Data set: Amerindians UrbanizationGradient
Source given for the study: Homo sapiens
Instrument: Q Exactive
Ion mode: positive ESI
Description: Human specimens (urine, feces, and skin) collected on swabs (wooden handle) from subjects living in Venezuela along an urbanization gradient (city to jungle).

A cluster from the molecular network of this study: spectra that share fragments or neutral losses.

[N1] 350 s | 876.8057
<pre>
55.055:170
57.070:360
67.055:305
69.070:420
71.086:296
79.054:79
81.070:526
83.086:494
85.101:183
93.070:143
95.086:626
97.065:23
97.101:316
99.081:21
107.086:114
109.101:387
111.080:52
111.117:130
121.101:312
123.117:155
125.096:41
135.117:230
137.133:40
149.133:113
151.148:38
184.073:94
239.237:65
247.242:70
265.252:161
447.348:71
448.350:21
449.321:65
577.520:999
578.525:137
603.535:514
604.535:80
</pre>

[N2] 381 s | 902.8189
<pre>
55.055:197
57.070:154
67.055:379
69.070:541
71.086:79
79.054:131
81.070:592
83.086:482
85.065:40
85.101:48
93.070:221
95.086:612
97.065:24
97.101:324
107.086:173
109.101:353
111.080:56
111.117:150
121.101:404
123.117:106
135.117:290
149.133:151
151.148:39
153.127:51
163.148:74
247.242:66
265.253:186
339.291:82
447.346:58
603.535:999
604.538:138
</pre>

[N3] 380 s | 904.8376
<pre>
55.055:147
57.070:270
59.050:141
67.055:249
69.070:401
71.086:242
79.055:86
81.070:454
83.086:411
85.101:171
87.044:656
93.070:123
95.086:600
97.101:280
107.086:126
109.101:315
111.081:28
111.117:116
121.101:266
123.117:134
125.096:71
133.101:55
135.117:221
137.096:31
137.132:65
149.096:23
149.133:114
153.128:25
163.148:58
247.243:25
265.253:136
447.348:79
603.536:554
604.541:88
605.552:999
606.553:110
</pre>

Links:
N3 vs N1: delta m/z 28.032, +C2H4
N2 vs N1: delta m/z 26.013, +C2H2

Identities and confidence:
N1: Lipid: TG 52:2 (C55H102O6, [M+NH4]+).
N3: Lipid: TG 54:2 (C57H106O6, [M+NH4]+).
N2: [M+NH4]+ of TG 54:3, C57H104O6 (rule-based lipid annotation).
